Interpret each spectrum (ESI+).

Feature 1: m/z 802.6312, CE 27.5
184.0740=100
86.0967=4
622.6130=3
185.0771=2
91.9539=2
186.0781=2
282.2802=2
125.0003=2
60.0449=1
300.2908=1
Lipid: PC 37:1 (C45H88NO8P, [M+H]+). Only the total of carbons and double bonds is known. Eluted at 869 s.
Annotated peaks: 184.0740 C5H15NO4P+

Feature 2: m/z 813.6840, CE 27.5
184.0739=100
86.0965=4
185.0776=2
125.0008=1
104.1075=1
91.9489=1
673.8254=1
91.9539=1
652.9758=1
Lipid: SM 42:2;O2 (C47H93N2O6P, [M+H]+). Only the total of carbons and double bonds is known. Eluted at 874 s.
Annotated peaks: 184.0739 C5H15NO4P+

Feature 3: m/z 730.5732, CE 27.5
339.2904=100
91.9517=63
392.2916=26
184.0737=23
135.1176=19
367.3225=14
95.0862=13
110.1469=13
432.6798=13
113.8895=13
Ion formula C41H81NO7P+; adduct and structure open. Likely class: Glycerophospholipids. Eluted at 867 s.
Annotated peaks: 95.0862 C7H11+; 135.1176 C10H15+; 184.0737 C5H15NO4P+; 339.2904 C21H39O3+; 367.3225 C23H43O3+; 392.2916 C20H43NO4P+

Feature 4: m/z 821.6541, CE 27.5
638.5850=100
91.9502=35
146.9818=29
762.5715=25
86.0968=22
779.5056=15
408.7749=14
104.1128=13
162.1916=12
Lipid SM 41:2;O2 (C46H91N2O6P, [M+Na]+); chains and positions are not fixed. Eluted at 852 s.
Annotated peaks: 86.0968 C5H12N+

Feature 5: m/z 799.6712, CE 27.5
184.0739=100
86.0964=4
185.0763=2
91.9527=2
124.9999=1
sphingomyelin; SM 41:2;O2; C46H91N2O6P; [M+H]+. Only the total of carbons and double bonds is known. Eluted at 852 s.
Annotated peaks: 86.0964 C5H12N+; 184.0739 C5H15NO4P+

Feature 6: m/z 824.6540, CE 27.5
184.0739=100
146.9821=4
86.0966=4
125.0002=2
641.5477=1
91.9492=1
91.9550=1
Lipid PC O-40:4 (C48H90NO7P, [M+H]+); chains and positions are not fixed. Eluted at 843 s.
Annotated peaks: 184.0739 C5H15NO4P+

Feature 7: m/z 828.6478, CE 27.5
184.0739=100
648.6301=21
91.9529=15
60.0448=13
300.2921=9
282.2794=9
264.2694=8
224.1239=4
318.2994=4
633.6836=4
Ion C47H91NO8P+, likely [M+H]+ of C47H90NO8P; structure open. Likely class: Glycerophospholipids. Eluted at 863 s.
Annotated peaks: 60.0448 C2H6NO+; 184.0739 C5H15NO4P+; 264.2694 C18H34N+; 282.2794 C18H36NO+; 300.2921 C18H38NO2+; 318.2994 C18H40NO3+; 648.6301 C42H82NO3+ loss of C5H9O5P

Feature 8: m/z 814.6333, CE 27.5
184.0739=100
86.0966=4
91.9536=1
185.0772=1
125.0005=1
[M+H]+ of PC 38:2, C46H88NO8P (rule-based lipid annotation). Eluted at 852 s.
Annotated peaks: 184.0739 C5H15NO4P+

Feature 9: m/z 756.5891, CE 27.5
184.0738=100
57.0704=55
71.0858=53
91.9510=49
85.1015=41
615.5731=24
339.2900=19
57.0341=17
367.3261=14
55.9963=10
Ion formula C43H83NO7P+; adduct and structure open. Likely class: Glycerophospholipids. Eluted at 867 s.
Annotated peaks: 57.0341 C3H5O+; 57.0704 C4H9+; 71.0858 C5H11+; 85.1015 C6H13+; 184.0738 C5H15NO4P+; 339.2900 C21H39O3+; 615.5731 C41H75O3+ loss of C2H8NO4P

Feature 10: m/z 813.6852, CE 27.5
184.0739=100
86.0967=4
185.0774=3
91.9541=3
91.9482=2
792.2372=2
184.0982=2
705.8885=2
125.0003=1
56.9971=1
Fragments are those of a sphingomyelin. Mass fits SM 42:2;O2, C47H93N2O6P, as [M+H]+. Only the total of carbons and double bonds is known. Eluted at 852 s.
Annotated peaks: 86.0967 C5H12N+; 184.0739 C5H15NO4P+

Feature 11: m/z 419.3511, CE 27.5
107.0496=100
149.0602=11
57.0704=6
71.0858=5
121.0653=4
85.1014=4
Ion formula C27H47O3+; adduct and structure open. Likely class: Fatty Acyls. Eluted at 867 s.
Annotated peaks: 57.0704 C4H9+; 71.0858 C5H11+; 107.0496 C7H7O+; 149.0602 C9H9O2+

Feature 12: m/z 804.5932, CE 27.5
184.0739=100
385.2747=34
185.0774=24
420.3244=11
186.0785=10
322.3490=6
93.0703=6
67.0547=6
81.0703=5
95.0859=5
Ion formula C47H83NO7P+; adduct and structure open. Likely class: Glycerophospholipids. Eluted at 852 s.
Annotated peaks: 67.0547 C5H7+; 81.0703 C6H9+; 93.0703 C7H9+; 95.0859 C7H11+; 184.0739 C5H15NO4P+; 322.3490 C22H44N+

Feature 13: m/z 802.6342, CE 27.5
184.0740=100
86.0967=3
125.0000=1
Lipid PC 37:1 (C45H88NO8P, [M+H]+); chains and positions are not fixed. Eluted at 846 s.
Annotated peaks: 184.0740 C5H15NO4P+

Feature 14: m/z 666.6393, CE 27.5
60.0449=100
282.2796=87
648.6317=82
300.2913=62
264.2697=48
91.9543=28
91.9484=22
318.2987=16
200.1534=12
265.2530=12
Ion C42H84NO4+, likely [M+H]+ of C42H83NO4; structure open. Likely class: Sphingolipids. Eluted at 860 s.
Annotated peaks: 60.0449 C2H6NO+; 264.2697 C18H34N+; 265.2530 C18H33O+; 282.2796 C18H36NO+; 300.2913 C18H38NO2+; 318.2987 C18H40NO3+; 648.6317 C42H82NO3+ loss of H2O

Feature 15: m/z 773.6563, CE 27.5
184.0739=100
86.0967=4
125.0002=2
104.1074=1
Lipid SM 39:1;O2 (C44H89N2O6P, [M+H]+); chains and positions are not fixed. Eluted at 843 s.
Annotated peaks: 184.0739 C5H15NO4P+

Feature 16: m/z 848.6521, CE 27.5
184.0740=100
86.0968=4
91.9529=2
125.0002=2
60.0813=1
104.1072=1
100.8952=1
Level 3: PC O-42:6 | C50H90NO7P | [M+H]+. Eluted at 870 s.
Annotated peaks: 86.0968 C5H12N+; 184.0740 C5H15NO4P+

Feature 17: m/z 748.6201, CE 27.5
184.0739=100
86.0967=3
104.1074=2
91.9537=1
Lipid PC O-34:0 (C42H86NO7P, [M+H]+); chains and positions are not fixed. Eluted at 865 s.
Annotated peaks: 184.0739 C5H15NO4P+

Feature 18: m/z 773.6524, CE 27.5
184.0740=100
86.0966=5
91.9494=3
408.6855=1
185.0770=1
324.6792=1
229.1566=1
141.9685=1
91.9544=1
SM 39:1;O2, C44H89N2O6P, [M+H]+; sphingomyelin by its class-specific fragments. Eluted at 865 s.
Annotated peaks: 86.0966 C5H12N+; 184.0740 C5H15NO4P+

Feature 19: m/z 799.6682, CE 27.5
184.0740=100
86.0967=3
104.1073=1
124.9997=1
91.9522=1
[M+H]+ of SM 41:2;O2, C46H91N2O6P (rule-based lipid annotation). Eluted at 874 s.
Annotated peaks: 184.0740 C5H15NO4P+

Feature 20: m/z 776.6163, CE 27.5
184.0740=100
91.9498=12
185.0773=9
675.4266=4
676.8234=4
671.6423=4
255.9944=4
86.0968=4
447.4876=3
phosphatidylcholine; PC 35:0; C43H86NO8P; [M+H]+. Eluted at 858 s.
Annotated peaks: 184.0740 C5H15NO4P+

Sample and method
Mass spectrometer: Thermo Q Exactive Orbitrap
Study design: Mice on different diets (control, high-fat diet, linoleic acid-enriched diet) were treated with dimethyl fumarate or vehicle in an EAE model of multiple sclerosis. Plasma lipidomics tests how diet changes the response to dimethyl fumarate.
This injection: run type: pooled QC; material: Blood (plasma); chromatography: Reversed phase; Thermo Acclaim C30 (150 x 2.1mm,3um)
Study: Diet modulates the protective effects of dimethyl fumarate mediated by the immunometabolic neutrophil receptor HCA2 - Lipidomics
